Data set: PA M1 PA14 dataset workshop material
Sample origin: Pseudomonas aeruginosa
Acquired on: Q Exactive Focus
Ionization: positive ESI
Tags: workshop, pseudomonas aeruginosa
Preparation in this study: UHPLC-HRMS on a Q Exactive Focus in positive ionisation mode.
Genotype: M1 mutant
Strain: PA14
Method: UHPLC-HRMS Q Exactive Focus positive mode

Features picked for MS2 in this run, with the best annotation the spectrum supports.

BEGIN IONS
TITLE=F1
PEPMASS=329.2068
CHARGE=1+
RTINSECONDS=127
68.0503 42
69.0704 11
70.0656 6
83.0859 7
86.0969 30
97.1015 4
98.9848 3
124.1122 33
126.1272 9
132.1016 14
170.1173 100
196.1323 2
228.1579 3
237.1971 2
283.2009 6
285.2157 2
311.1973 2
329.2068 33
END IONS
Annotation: Likely formula C16H28N2O5 ([M+H]+, ion C16H29N2O5+). Class: Carboxylic acids and derivatives.
Peak formulas, by exact mass: 329.2068 = C16H29N2O5+ precursor; 170.1173 = C9H16NO2+; 132.1016 = C6H14NO2+; 126.1272 = C8H16N+; 124.1122 = C8H14N+; 86.0969 = C5H12N+; 83.0859 = C6H11+; 70.0656 = C4H8N+; 69.0704 = C5H9+; 68.0503 = C4H6N+

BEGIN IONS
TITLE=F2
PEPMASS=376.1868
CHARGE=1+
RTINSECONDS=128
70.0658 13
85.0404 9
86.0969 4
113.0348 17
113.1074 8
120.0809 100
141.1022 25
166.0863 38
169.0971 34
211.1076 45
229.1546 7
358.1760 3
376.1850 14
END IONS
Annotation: Likely formula C19H25N3O5 ([M+H]+, ion C19H26N3O5+).
Peak formulas, by exact mass: 376.1850 = C19H26N3O5+ precursor; 229.1546 = C11H21N2O3+; 211.1076 = C10H15N2O3+; 169.0971 = C8H13N2O2+; 166.0863 = C9H12NO2+; 141.1022 = C7H13N2O+; 120.0809 = C8H10N+; 113.1074 = C6H13N2+; 113.0348 = C4H5N2O2+; 85.0404 = C3H5N2O+; 70.0658 = C4H8N+
Candidates for C19H25N3O5 [M+H]+, with the chance of each: CC(C)CC1NC(=O)C(CC(=O)NC(Cc2ccccc2)C(=O)O)NC1=O (in silico) 0.22; other 0.78

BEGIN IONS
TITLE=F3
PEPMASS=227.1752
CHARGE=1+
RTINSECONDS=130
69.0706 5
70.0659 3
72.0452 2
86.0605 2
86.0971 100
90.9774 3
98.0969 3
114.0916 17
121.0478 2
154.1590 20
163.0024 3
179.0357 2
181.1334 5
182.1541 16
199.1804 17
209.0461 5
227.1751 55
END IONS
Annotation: Ion formula C12H23N2O2+; adduct and structure open.
Peak formulas, by exact mass: 227.1751 = C12H23N2O2+ precursor; 199.1804 = C11H23N2O+; 182.1541 = C11H20NO+; 181.1334 = C10H17N2O+; 154.1590 = C10H20N+; 114.0916 = C6H12NO+; 86.0971 = C5H12N+; 69.0706 = C5H9+

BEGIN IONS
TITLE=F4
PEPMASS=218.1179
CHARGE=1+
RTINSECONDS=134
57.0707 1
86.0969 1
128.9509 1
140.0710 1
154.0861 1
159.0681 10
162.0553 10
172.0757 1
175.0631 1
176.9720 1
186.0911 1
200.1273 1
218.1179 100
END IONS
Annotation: Likely formula C13H15NO2 ([M+H]+, ion C13H16NO2+). Class: Quinolines and derivatives.
Peak formulas, by exact mass: 218.1179 = C13H16NO2+ precursor; 186.0911 = C12H12NO+; 172.0757 = C11H10NO+; 162.0553 = C9H8NO2+; 159.0681 = C10H9NO+•; 154.0861 = C8H12NO2+; 140.0710 = C7H10NO2+; 86.0969 = C5H12N+; 57.0707 = C4H9+
Candidates for C13H15NO2 [M+H]+, with the chance of each: 2-butyl-1-hydroxyquinolin-4-one, CCCCc1cc(=O)c2ccccc2n1O 0.10; CC(C)Cc1cc(=O)c2ccccc2n1O (in silico) 0.07; other 0.83

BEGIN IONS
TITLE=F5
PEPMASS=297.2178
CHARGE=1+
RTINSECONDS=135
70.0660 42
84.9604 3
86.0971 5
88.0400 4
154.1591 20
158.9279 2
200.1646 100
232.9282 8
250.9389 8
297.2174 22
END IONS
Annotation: Ion formula C16H29N2O3+; adduct and structure open.
Peak formulas, by exact mass: 297.2174 = C16H29N2O3+ precursor; 200.1646 = C11H22NO2+; 154.1591 = C10H20N+; 88.0400 = C3H6NO2+; 86.0971 = C5H12N+; 70.0660 = C4H8N+

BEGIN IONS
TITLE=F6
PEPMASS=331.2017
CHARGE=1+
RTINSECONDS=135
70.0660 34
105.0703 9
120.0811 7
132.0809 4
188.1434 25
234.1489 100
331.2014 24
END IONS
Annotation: Ion formula C19H27N2O3+; adduct and structure open. Class: Carboxylic acids and derivatives.
Peak formulas, by exact mass: 331.2014 = C19H27N2O3+ precursor; 234.1489 = C14H20NO2+; 188.1434 = C13H18N+; 132.0809 = C9H10N+; 120.0811 = C8H10N+; 105.0703 = C8H9+; 70.0660 = C4H8N+

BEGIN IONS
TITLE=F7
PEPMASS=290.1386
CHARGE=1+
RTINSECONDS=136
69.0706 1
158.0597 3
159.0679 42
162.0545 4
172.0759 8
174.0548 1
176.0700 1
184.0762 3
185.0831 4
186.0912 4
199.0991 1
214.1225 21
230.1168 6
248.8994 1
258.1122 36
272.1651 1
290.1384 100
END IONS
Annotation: Ion formula C16H20NO4+; adduct and structure open.
Peak formulas, by exact mass: 290.1384 = C16H20NO4+ precursor; 258.1122 = C15H16NO3+; 214.1225 = C14H16NO+; 186.0912 = C12H12NO+; 184.0762 = C12H10NO+; 172.0759 = C11H10NO+; 162.0545 = C9H8NO2+; 159.0679 = C10H9NO+•; 158.0597 = C10H8NO+

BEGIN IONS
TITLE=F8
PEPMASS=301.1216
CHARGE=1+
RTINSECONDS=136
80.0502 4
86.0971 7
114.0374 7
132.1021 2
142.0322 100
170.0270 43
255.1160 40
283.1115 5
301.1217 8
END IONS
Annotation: Likely formula C13H20N2O4S ([M+H]+, ion C13H21N2O4S+). Class: Carboxylic acids and derivatives.
Peak formulas, by exact mass: 301.1217 = C13H21N2O4S+ precursor; 283.1115 = C13H19N2O3S+; 255.1160 = C12H19N2O2S+; 170.0270 = C7H8NO2S+; 142.0322 = C6H8NOS+; 114.0374 = C5H8NS+; 86.0971 = C5H12N+

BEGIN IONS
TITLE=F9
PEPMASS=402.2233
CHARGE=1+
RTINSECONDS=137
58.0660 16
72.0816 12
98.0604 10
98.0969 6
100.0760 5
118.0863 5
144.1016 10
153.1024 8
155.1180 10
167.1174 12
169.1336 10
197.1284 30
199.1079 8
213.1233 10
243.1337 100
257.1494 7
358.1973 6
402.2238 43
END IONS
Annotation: Likely formula C18H31N3O7 ([M+H]+, ion C18H32N3O7+).
Peak formulas, by exact mass: 402.2238 = C18H32N3O7+ precursor; 358.1973 = C16H28N3O6+; 257.1494 = C12H21N2O4+; 243.1337 = C11H19N2O4+; 213.1233 = C10H17N2O3+; 199.1079 = C9H15N2O3+; 197.1284 = C10H17N2O2+; 169.1336 = C9H17N2O+; 167.1174 = C9H15N2O+; 155.1180 = C8H15N2O+; 153.1024 = C8H13N2O+; 144.1016 = C7H14NO2+; 118.0863 = C5H12NO2+; 100.0760 = C5H10NO+; 98.0969 = C6H12N+; 98.0604 = C5H8NO+; 72.0816 = C4H10N+; 58.0660 = C3H8N+

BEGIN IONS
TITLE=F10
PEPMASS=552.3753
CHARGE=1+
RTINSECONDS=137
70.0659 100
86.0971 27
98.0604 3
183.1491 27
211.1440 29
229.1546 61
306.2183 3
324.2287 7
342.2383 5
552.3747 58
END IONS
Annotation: Likely formula C28H49N5O6 ([M+H]+, ion C28H50N5O6+).
Peak formulas, by exact mass: 552.3747 = C28H50N5O6+ precursor; 342.2383 = C17H32N3O4+; 324.2287 = C17H30N3O3+; 229.1546 = C11H21N2O3+; 211.1440 = C11H19N2O2+; 183.1491 = C10H19N2O+; 86.0971 = C5H12N+; 70.0659 = C4H8N+
Candidates for C28H49N5O6 [M+H]+, with the chance of each: CC(C)CC(N)C(=O)N1CCCC1C(=O)NC(CC(C)C)C(=O)N1CCCC1C(=O)NC(CC(C)C)C(=O)O 0.22; CCC(C)C(N)C(=O)N1CCCC1C(=O)NC(C(=O)N1CCCC1C(=O)NC(C(=O)O)C(C)CC)C(C)CC (in silico) 0.14; other 0.64

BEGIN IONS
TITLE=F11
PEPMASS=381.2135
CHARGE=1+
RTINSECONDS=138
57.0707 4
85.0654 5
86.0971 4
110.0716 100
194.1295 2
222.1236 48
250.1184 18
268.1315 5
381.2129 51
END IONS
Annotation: Likely formula C18H28N4O5 ([M+H]+, ion C18H29N4O5+). Class: Carboxylic acids and derivatives.
Peak formulas, by exact mass: 381.2129 = C18H29N4O5+ precursor; 250.1184 = C12H16N3O3+; 222.1236 = C11H16N3O2+; 110.0716 = C5H8N3+; 85.0654 = C5H9O+; 57.0707 = C4H9+

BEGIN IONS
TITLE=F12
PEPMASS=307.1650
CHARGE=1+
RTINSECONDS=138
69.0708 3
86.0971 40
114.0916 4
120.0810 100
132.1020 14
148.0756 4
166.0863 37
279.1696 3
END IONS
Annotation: Likely formula C16H22N2O4 ([M+H]+, ion C16H23N2O4+).
Peak formulas, by exact mass: 166.0863 = C9H12NO2+; 132.1020 = C6H14NO2+; 120.0810 = C8H10N+; 86.0971 = C5H12N+

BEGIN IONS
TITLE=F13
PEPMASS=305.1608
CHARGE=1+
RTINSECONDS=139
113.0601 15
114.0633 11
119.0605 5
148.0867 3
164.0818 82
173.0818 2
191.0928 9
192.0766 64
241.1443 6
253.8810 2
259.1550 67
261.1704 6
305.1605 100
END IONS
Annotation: Tentative composition C15H21N4O3+.
Peak formulas, by exact mass: 305.1605 = C15H21N4O3+ precursor; 259.1550 = C14H19N4O+; 241.1443 = C14H17N4+; 192.0766 = C9H10N3O2+; 191.0928 = C9H11N4O+; 164.0818 = C8H10N3O+; 148.0867 = C8H10N3+; 119.0605 = C7H7N2+; 113.0601 = C6H9O2+

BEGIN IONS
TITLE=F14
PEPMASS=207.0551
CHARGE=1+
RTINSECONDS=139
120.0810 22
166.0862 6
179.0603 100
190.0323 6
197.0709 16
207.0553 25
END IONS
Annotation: C13H8N2O2, seen as [M+H-H2O]+; assigned to phenazine-1-carboxylic acid, O=C(O)c1cccc2nc3ccccc3nc12.
Peak formulas, by exact mass: 207.0553 = C13H7N2O+ precursor; 179.0603 = C12H7N2+
Candidates for C13H8N2O2 [M+H-H2O]+, with the chance of each: phenazine-1-carboxylic acid, O=C(O)c1cccc2nc3ccccc3nc12 0.94; other 0.06

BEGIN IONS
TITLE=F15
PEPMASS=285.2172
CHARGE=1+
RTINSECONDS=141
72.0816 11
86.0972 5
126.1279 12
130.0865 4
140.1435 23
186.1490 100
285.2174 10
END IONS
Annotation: Likely formula C15H28N2O3 ([M+H]+, ion C15H29N2O3+). Class: Carboxylic acids and derivatives.
Peak formulas, by exact mass: 285.2174 = C15H29N2O3+ precursor; 186.1490 = C10H20NO2+; 140.1435 = C9H18N+; 130.0865 = C6H12NO2+; 126.1279 = C8H16N+; 86.0972 = C5H12N+; 72.0816 = C4H10N+

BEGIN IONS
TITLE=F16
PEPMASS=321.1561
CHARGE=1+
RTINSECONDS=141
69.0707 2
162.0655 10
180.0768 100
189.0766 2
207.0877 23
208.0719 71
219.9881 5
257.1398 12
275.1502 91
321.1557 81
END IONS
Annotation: Likely formula C15H20N4O4 ([M+H]+, ion C15H21N4O4+).
Peak formulas, by exact mass: 321.1557 = C15H21N4O4+ precursor; 275.1502 = C14H19N4O2+; 257.1398 = C14H17N4O+; 208.0719 = C9H10N3O3+; 207.0877 = C9H11N4O2+; 180.0768 = C8H10N3O2+; 162.0655 = C8H8N3O+
Candidates for C15H20N4O4 [M+H]+, with the chance of each: CCC(C)C(NC(=O)c1cc(=O)c2c(C)nn(C)c2[nH]1)C(=O)O (in silico) 0.10; CCC(C)C(NC(=O)c1cc(C)nc2c1c(=O)[nH]n2C)C(=O)O (in silico) 0.05; other 0.85

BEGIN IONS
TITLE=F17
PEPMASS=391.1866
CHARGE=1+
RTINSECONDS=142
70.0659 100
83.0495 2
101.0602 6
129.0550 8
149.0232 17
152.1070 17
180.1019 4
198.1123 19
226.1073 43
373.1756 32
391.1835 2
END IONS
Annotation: Likely formula C20H26N2O6 ([M+H]+, ion C20H27N2O6+).
Peak formulas, by exact mass: 391.1835 = C20H27N2O6+ precursor; 373.1756 = C20H25N2O5+; 226.1073 = C11H16NO4+; 198.1123 = C10H16NO3+; 180.1019 = C10H14NO2+; 152.1070 = C9H14NO+; 149.0232 = C8H5O3+; 129.0550 = C6H9O3+; 101.0602 = C5H9O2+; 70.0659 = C4H8N+

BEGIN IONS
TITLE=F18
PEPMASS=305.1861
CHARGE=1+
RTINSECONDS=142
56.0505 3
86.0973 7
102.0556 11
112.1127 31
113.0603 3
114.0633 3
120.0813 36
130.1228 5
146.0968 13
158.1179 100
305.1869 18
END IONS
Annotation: Ion formula C17H25N2O3+; adduct and structure open.
Peak formulas, by exact mass: 305.1869 = C17H25N2O3+ precursor; 158.1179 = C8H16NO2+; 146.0968 = C10H12N+; 130.1228 = C7H16NO+; 120.0813 = C8H10N+; 112.1127 = C7H14N+; 102.0556 = C4H8NO2+; 86.0973 = C5H12N+
Candidates for C17H24N2O3 [M+H]+, with the chance of each: CC(C)CC(NC(C)C(=O)N1CCc2ccccc21)C(=O)O (in silico) 0.07; Ethylaminobenzylmethylcarbonyl group, CCCCC(C(=O)O)N1CCNC(Cc2ccccc2)C1=O 0.07; other 0.86

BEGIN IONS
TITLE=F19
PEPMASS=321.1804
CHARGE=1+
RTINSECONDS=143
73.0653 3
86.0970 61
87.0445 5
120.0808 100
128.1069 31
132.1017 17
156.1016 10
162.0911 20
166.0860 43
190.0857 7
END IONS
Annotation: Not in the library, but it fragments like Phe-C6:0 (CCCCCC(=O)NC(Cc1ccccc1)C(=O)O) offset by +57.0215 = +C2H3NO. That gives C17H24N2O4 ([M+H]+). The scaffold is a hypothesis.
Peak formulas, by exact mass: 190.0857 = C11H12NO2+; 166.0860 = C9H12NO2+; 162.0911 = C10H12NO+; 156.1016 = C8H14NO2+; 132.1017 = C6H14NO2+; 128.1069 = C7H14NO+; 120.0808 = C8H10N+; 86.0970 = C5H12N+

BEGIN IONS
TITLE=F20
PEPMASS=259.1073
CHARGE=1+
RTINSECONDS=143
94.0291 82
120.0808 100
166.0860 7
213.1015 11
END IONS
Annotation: Likely formula C14H14N2O3 ([M+H]+, ion C14H15N2O3+).
Peak formulas, by exact mass: 166.0860 = C9H12NO2+; 120.0808 = C8H10N+; 94.0291 = C5H4NO+
Candidates for C14H14N2O3 [M+H]+, with the chance of each: 3-phenyl-2-(1H-pyrrole-2-carbonylamino)propanoic acid, O=C(NC(Cc1ccccc1)C(=O)O)c1ccc[nH]1 (in silico) 0.22; other 0.78

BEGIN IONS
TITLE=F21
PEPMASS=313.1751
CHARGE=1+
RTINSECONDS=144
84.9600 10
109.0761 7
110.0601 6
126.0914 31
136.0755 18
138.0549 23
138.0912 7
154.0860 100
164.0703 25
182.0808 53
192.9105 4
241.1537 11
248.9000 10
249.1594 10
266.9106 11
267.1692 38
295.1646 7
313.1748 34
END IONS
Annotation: Likely formula C15H24N2O5 ([M+H]+, ion C15H25N2O5+).
Peak formulas, by exact mass: 313.1748 = C15H25N2O5+ precursor; 249.1594 = C14H21N2O2+; 182.0808 = C9H12NO3+; 164.0703 = C9H10NO2+; 154.0860 = C8H12NO2+; 138.0912 = C8H12NO+; 138.0549 = C7H8NO2+; 136.0755 = C8H10NO+; 126.0914 = C7H12NO+; 110.0601 = C6H8NO+; 109.0761 = C6H9N2+

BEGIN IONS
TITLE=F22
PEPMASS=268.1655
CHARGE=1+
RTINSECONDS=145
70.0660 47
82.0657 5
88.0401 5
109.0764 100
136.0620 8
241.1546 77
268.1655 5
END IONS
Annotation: Likely formula C13H21N3O3 ([M+H]+, ion C13H22N3O3+).
Peak formulas, by exact mass: 268.1655 = C13H22N3O3+ precursor; 241.1546 = C12H21N2O3+; 109.0764 = C6H9N2+; 88.0401 = C3H6NO2+; 82.0657 = C5H8N+; 70.0660 = C4H8N+
Candidates for C13H21N3O3 [M+H]+, with the chance of each: CC(C)CC(NC(=O)C1CCCN1CC#N)C(=O)O (in silico) 0.13; other 0.87

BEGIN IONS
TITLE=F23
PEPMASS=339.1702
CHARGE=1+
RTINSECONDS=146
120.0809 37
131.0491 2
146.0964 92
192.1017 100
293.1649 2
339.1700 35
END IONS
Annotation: Ion formula C20H23N2O3+; adduct and structure open.
Peak formulas, by exact mass: 339.1700 = C20H23N2O3+ precursor; 192.1017 = C11H14NO2+; 146.0964 = C10H12N+; 120.0809 = C8H10N+
Candidates for C20H22N2O3 [M+H]+, with the chance of each: CC(NC(Cc1ccccc1)C(=O)O)C(=O)N1CCc2ccccc21 (in silico) 0.13; other 0.87

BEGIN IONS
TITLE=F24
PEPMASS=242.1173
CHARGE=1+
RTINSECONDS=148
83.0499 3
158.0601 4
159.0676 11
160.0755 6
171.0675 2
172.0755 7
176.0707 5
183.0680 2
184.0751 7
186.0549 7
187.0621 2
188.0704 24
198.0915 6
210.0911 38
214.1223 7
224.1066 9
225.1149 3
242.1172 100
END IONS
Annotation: Ion formula C15H16NO2+; adduct and structure open.
Peak formulas, by exact mass: 242.1172 = C15H16NO2+ precursor; 224.1066 = C15H14NO+; 214.1223 = C14H16NO+; 210.0911 = C14H12NO+; 198.0915 = C13H12NO+; 188.0704 = C11H10NO2+; 186.0549 = C11H8NO2+; 184.0751 = C12H10NO+; 176.0707 = C10H10NO2+; 172.0755 = C11H10NO+; 160.0755 = C10H10NO+; 159.0676 = C10H9NO+•; 158.0601 = C10H8NO+; 83.0499 = C5H7O+

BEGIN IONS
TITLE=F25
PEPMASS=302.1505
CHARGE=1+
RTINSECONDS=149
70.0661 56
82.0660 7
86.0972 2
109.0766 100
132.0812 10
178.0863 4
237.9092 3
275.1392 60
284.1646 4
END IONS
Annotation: Likely formula C16H19N3O3 ([M+H]+, ion C16H20N3O3+).
Peak formulas, by exact mass: 275.1392 = C15H19N2O3+; 178.0863 = C10H12NO2+; 132.0812 = C9H10N+; 109.0766 = C6H9N2+; 82.0660 = C5H8N+; 70.0661 = C4H8N+
Candidates for C16H19N3O3 [M+H]+, with the chance of each: N#CCN1CCCC1C(=O)NC(Cc1ccccc1)C(=O)O (in silico) 0.20; other 0.80

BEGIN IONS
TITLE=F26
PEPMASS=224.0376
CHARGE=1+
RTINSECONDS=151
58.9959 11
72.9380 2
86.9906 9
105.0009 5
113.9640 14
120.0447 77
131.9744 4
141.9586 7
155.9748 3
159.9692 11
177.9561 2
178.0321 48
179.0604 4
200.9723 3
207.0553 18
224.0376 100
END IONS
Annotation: C10H9NO3S, seen as [M+H]+; assigned to Dihydroaeruginoic acid, O=C(O)C1CSC(c2ccccc2O)=N1.
Peak formulas, by exact mass: 224.0376 = C10H10NO3S+ precursor; 178.0321 = C9H8NOS+; 141.9586 = C4NO3S+; 131.9744 = C3H2NO3S+; 120.0447 = C7H6NO+; 113.9640 = C3NO2S+; 105.0009 = C3H5O2S+; 86.9906 = C3H3OS+; 58.9959 = C2H3S+
Candidates for C10H9NO3S [M+H]+, with the chance of each: Dihydroaeruginoic acid, O=C(O)C1CSC(c2ccccc2O)=N1 0.92; other 0.08

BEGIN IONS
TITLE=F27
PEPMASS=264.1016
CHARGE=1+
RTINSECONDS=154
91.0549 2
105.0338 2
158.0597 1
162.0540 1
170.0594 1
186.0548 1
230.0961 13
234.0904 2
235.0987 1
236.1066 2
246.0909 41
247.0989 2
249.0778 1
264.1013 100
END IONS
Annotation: Ion formula C17H14NO2+; adduct and structure open.
Peak formulas, by exact mass: 264.1013 = C17H14NO2+ precursor; 246.0909 = C17H12NO+; 105.0338 = C7H5O+; 91.0549 = C7H7+

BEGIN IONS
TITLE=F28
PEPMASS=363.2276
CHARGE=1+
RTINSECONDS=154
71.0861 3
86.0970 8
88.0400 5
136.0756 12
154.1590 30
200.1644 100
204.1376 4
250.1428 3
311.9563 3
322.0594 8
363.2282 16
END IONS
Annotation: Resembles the [M+H]+ spectrum of tyrosyl-proline (NC(Cc1ccc(O)cc1)C(=O)N1CCCC1C(=O)O, m/z 279.1339); the precursor differs by +C6H12. Likely C20H30N2O4, observed as [M+H]+. Treat the relationship as a lead only.
Peak formulas, by exact mass: 363.2282 = C20H31N2O4+ precursor; 200.1644 = C11H22NO2+; 154.1590 = C10H20N+; 136.0756 = C8H10NO+; 86.0970 = C5H12N+

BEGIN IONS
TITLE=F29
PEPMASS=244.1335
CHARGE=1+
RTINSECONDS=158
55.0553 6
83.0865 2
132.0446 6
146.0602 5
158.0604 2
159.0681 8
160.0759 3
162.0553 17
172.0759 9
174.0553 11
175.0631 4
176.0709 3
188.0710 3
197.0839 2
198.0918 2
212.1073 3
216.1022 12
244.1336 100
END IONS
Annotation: Ion formula C15H18NO2+; adduct and structure open.
Peak formulas, by exact mass: 244.1336 = C15H18NO2+ precursor; 216.1022 = C13H14NO2+; 212.1073 = C14H14NO+; 198.0918 = C13H12NO+; 197.0839 = C13H11NO+•; 188.0710 = C11H10NO2+; 176.0709 = C10H10NO2+; 175.0631 = C10H9NO2+•; 174.0553 = C10H8NO2+; 172.0759 = C11H10NO+; 162.0553 = C9H8NO2+; 160.0759 = C10H10NO+; 159.0681 = C10H9NO+•; 158.0604 = C10H8NO+; 146.0602 = C9H8NO+; 132.0446 = C8H6NO+; 83.0865 = C6H11+; 55.0553 = C4H7+
